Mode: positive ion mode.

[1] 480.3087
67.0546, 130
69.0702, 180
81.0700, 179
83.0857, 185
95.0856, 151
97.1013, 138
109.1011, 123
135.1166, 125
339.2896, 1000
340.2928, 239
Level 3: LPE 18:1 | C23H46NO7P | [M+H]+. Double-bond position and branching are not determined. tR 304 s.

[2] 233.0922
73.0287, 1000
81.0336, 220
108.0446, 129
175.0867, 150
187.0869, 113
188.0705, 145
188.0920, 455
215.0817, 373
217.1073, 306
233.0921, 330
Composition C12H13N2O3+; not identified further. Confidence 0.94. tR 239 s.

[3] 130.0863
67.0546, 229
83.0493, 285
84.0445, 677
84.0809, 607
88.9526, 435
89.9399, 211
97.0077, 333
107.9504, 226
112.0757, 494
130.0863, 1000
Composition C6H12NO2+; not identified further. Confidence 1.00. tR 100 s.
Structure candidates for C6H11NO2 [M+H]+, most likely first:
Nipecotic acid, O=C(O)C1CCCNC1 0.10
Isonipecotic acid, O=C(O)C1CCNCC1 0.09
2-aminocyclopentanecarboxylic acid, NC1CCCC1C(=O)O 0.05
none of these 0.76

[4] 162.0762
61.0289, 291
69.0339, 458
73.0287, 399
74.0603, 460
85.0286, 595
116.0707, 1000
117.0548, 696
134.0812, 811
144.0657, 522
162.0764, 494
Composition C6H12NO4+; not identified further. Confidence 1.00. tR 102 s.

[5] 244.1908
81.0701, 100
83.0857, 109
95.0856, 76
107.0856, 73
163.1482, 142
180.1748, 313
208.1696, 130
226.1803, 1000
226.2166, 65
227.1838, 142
Ion C13H26NO3+, likely [M+H]+ of C13H25NO3; structure open. Class: Fatty Acyls. Confidence 0.97. tR 217 s.
Structure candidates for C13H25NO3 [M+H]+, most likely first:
13-amino-13-oxotridecanoic acid, NC(=O)CCCCCCCCCCCC(=O)O (in silico) 0.21
none of these 0.79

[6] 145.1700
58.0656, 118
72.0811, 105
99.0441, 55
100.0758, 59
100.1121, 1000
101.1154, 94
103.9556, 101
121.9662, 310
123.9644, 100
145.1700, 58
Ion C8H21N2+, likely [M+H]+ of C8H20N2; structure open. Class: Organonitrogen compounds. Confidence 0.90. tR 272 s.
Structure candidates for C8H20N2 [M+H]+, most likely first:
N,N'-diethylbutane-1,4-diamine, CCNCCCCNCC 0.32
none of these 0.68

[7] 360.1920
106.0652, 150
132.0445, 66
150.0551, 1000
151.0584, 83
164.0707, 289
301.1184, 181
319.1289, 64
Ion C19H26N3O4+, likely [M+NH4]+ of C19H22N2O4; structure open. Class: Benzene and substituted derivatives. Confidence 0.98. tR 280 s.
Structure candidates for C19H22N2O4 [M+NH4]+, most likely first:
COC(=O)Nc1ccc(Cc2ccc(NC(=O)OC(C)C)cc2)cc1 (in silico) 0.21
CCCOC(=O)Nc1ccc(Cc2ccc(NC(=O)OC)cc2)cc1 0.05
none of these 0.74

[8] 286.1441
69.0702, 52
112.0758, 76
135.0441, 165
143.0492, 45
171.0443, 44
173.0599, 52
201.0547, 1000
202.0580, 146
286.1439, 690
Piperine, C17H19NO3, [M+H]+, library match (level 2). SMILES O=C(C=CC=Cc1ccc2c(c1)OCO2)N1CCCCC1. Compound class: Alkaloids and derivatives. tR 266 s.

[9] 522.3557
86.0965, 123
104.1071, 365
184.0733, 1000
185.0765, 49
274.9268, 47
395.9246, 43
Lipid: LPC 18:1 (C26H52NO7P, [M+H]+). tR 308 s.

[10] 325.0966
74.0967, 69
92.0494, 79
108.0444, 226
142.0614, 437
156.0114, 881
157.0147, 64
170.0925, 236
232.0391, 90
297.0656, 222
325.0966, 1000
Ion C13H17N4O4S+, likely [M+H]+ of C13H16N4O4S; structure open. Class: Benzene and substituted derivatives. Confidence 0.96. tR 212 s.
Structure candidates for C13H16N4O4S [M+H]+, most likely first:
CCOc1nc(NS(=O)(=O)c2ccc(N)cc2)cc(OC)n1 (in silico) 0.09
CCOc1cc(NS(=O)(=O)c2ccc(N)cc2)nc(OC)n1 (in silico) 0.05
CCOc1cc(OC)nc(NS(=O)(=O)c2ccc(N)cc2)n1 (in silico) 0.03
none of these 0.83

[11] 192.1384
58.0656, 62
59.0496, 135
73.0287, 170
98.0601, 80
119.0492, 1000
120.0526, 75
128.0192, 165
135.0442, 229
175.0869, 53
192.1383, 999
Composition C12H18NO+; not identified further. Class: Benzene and substituted derivatives. Confidence 1.00. tR 226 s.

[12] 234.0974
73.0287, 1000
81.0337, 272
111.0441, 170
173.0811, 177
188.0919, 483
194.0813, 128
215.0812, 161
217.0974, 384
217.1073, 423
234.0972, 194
Composition C9H16NO6+; not identified further. Confidence 0.97. tR 217 s.
Structure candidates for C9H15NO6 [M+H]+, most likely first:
2-[bis(2-formyloxyethyl)amino]ethyl formate, O=COCCN(CCOC=O)CCOC=O 0.16
2-[(1-carboxy-2-methylpropyl)amino]butanedioic acid, CC(C)C(NC(CC(=O)O)C(=O)O)C(=O)O 0.04
2-[[(1S)-1-carboxyethyl]amino]hexanedioic acid, CC(NC(CCCC(=O)O)C(=O)O)C(=O)O 0.03
none of these 0.77

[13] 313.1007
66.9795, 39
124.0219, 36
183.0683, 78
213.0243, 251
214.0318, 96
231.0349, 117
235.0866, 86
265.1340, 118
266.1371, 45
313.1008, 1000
Best formula C17H16N2O2S as [M+H]+; not identified further. tR 269 s.

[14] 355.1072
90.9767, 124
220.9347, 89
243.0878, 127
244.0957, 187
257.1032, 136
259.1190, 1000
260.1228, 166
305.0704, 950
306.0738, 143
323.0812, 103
Ion C14H19N4O5S+, likely [M+H]+ of C14H18N4O5S; structure open. Confidence 0.96. tR 212 s.

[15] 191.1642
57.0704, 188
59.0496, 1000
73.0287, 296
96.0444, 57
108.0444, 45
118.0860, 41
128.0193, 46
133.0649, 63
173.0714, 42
Ion C10H23O3+, likely [M+H]+ of C10H22O3; structure open. Class: Organooxygen compounds. Confidence 0.97. tR 204 s.
Structure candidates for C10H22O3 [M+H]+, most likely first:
1-(1-butoxypropan-2-yloxy)propan-2-ol, CCCCOCC(C)OCC(C)O 0.22
2-(2-butoxypropoxy)propan-1-ol, CCCCOC(C)COC(C)CO 0.06
3-(3-butoxypropoxy)propan-1-ol, CCCCOCCCOCCCO (in silico) 0.04
none of these 0.68

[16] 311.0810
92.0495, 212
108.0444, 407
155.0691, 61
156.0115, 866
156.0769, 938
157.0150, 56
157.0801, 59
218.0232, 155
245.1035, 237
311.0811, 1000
Level 2: Sulfadimethoxine | C12H14N4O4S | [M+H]+ | COc1cc(NS(=O)(=O)c2ccc(N)cc2)nc(OC)n1 Ambiguous: Sulfadoxine (COc1ncnc(NS(=O)(=O)c2ccc(N)cc2)c1OC) fits too. tR 190 s.

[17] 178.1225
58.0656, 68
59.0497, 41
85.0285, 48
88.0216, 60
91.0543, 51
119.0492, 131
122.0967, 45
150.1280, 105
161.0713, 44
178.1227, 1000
Ion C11H16NO+, likely [M+H]+ of C11H15NO; structure open. Confidence 0.92. tR 243 s.

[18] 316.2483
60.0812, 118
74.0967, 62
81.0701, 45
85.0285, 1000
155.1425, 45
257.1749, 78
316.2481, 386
Lipid CAR 10:0 (C17H33NO4, [M+H]+), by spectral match. The spectrum gives chain length, not branching or attachment site. Belongs to acylcarnitine. tR 230 s.

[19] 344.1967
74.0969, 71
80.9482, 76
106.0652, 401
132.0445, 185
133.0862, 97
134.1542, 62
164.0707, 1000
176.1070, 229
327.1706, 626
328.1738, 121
Ion C19H26N3O3+, likely [M+NH4]+ of C19H22N2O3; structure open. Class: Benzene and substituted derivatives. Confidence 0.97. tR 253 s.
Structure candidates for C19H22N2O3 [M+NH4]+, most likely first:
COC(=O)Nc1ccc(Cc2ccc(NC(=O)C(C)C)cc2)cc1 0.47
CCCC(=O)Nc1ccc(Cc2ccc(NC(=O)OC)cc2)cc1 (in silico) 0.04
none of these 0.49

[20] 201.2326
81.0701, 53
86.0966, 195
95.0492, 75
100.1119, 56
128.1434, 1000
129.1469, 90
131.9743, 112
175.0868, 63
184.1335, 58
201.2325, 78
Ion C12H29N2+, likely [M+H]+ of C12H28N2; structure open. Confidence 0.94. tR 307 s.
Structure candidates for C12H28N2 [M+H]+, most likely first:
N,N,N',N'-tetraethylbutane-1,4-diamine, CCN(CC)CCCCN(CC)CC 0.13
N,N'-dimethyl-N,N'-di(propan-2-yl)butane-1,4-diamine, CC(C)N(C)CCCCN(C)C(C)C 0.05
none of these 0.82

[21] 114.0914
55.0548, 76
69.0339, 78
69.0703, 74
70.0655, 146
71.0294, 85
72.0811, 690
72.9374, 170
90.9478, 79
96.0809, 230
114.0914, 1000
Composition C6H12NO+; not identified further. Confidence 1.00. tR 157 s.

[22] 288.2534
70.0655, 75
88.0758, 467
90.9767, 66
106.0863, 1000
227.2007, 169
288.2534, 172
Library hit: Lauryl diethanolamide; C16H33NO3; [M+H]+; CCCCCCCCCCCC(=O)N(CCO)CCO. Chain isomers are possible. tR 275 s.

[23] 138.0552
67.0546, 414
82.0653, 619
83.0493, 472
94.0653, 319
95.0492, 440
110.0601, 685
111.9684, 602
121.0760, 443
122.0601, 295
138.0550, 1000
Composition C7H8NO2+; not identified further. Confidence 0.99. tR 93 s.

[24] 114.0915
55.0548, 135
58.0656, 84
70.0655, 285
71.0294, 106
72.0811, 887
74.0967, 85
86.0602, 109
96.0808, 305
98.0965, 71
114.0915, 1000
Composition C6H12NO+; not identified further. Confidence 1.00. tR 179 s.

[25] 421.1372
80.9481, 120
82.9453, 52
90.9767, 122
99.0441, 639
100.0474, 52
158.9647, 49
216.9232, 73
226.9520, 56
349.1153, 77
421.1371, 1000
No annotation. tR 269 s.

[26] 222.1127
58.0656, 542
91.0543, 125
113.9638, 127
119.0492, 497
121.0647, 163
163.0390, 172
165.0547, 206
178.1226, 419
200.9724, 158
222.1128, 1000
Composition C12H16NO3+; not identified further. Confidence 0.99. tR 240 s.

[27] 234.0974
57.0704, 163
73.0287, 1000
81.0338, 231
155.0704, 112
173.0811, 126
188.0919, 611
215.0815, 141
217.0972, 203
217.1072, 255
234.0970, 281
Composition C9H16NO6+; not identified further. Confidence 0.97. tR 271 s.
Structure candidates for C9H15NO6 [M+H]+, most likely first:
2-[bis(2-formyloxyethyl)amino]ethyl formate, O=COCCN(CCOC=O)CCOC=O 0.16
2-[(1-carboxy-2-methylpropyl)amino]butanedioic acid, CC(C)C(NC(CC(=O)O)C(=O)O)C(=O)O 0.04
2-[[(1S)-1-carboxyethyl]amino]hexanedioic acid, CC(NC(CCCC(=O)O)C(=O)O)C(=O)O 0.03
none of these 0.77

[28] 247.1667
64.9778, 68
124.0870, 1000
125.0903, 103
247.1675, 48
Composition C12H19N6+; not identified further. Confidence 0.92. tR 259 s.

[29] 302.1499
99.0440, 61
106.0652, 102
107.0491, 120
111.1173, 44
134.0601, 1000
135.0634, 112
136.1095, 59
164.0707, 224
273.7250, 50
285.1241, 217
Ion C16H20N3O3+, likely [M+NH4]+ of C16H16N2O3; structure open. Confidence 0.88. tR 220 s.
Structure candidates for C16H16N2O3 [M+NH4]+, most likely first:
COC(=O)Nc1ccc(Cc2ccc(NC=O)cc2)cc1 (in silico) 0.19
none of these 0.81

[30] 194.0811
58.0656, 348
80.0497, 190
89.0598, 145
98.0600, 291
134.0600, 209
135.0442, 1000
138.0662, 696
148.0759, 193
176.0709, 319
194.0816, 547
Composition C10H12NO3+; not identified further. Confidence 0.97. tR 92 s.
Structure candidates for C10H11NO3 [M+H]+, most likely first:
N-[(E)-2-(2,5-dihydroxyphenyl)ethenyl]-N-methylformamide, CN(C=O)C=Cc1cc(O)ccc1O 0.10
4-(acetamidomethyl)benzoic acid, CC(=O)NCc1ccc(C(=O)O)cc1 0.04
N-acetyldopamine quinone methide, CC(=O)NCC=C1C=CC(=O)C(O)=C1 0.03
none of these 0.83

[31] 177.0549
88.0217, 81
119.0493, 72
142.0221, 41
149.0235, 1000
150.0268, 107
Composition C10H9O3+; not identified further. Possibly formed in the source. Confidence 0.96. tR 254 s.

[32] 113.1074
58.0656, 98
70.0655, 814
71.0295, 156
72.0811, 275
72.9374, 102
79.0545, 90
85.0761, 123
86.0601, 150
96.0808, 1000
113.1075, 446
Ion C6H13N2+, likely [M+H]+ of C6H12N2; structure open. Confidence 0.87. tR 195 s.

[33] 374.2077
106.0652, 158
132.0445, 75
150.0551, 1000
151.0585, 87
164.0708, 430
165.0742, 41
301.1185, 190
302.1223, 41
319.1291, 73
Ion C20H28N3O4+, likely [M+NH4]+ of C20H24N2O4; structure open. Class: Benzene and substituted derivatives. Confidence 0.98. tR 298 s.
Structure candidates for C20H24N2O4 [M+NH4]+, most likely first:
COC(=O)Nc1ccc(Cc2ccc(NC(=O)OC(C)(C)C)cc2)cc1 (in silico) 0.10
CCCCOC(=O)Nc1ccc(Cc2ccc(NC(=O)OC)cc2)cc1 0.05
none of these 0.85

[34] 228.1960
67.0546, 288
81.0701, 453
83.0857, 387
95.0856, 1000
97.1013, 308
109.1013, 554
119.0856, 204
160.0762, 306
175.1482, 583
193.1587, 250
Composition C13H26NO2+; not identified further. Class: Fatty Acyls. Confidence 1.00. tR 234 s.

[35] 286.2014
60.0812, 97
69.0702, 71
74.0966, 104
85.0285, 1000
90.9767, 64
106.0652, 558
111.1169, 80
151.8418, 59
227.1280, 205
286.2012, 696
Lipid: CAR 8:1 (C15H27NO4, [M+H]+). Double-bond position and branching are not determined. tR 172 s.

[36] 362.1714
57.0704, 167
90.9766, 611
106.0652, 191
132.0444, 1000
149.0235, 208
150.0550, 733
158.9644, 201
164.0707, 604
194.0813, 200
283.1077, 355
Ion C18H24N3O5+, likely [M+NH4]+ of C18H20N2O5; structure open. Class: Benzene and substituted derivatives. Confidence 0.97. tR 221 s.
Structure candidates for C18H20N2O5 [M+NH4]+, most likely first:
COC(=O)Nc1ccc(Cc2ccc(NC(=O)OCCO)cc2)cc1 (in silico) 0.22
none of these 0.78

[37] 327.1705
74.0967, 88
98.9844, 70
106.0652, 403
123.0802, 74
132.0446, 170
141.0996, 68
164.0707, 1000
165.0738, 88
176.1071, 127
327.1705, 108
Composition C19H23N2O3+; not identified further. Class: Benzene and substituted derivatives. Confidence 1.00. tR 254 s.

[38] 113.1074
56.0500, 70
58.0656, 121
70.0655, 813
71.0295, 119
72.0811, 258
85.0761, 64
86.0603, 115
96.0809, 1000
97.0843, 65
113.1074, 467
Composition C6H13N2+; not identified further. Confidence 1.00. tR 217 s.

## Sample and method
Organism: Homo sapiens
Mass spectrometer: Q Exactive
Study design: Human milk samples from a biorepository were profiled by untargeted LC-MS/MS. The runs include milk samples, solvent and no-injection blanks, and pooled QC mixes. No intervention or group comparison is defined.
Material: human milk
Tags: Human milk, Breastmilk
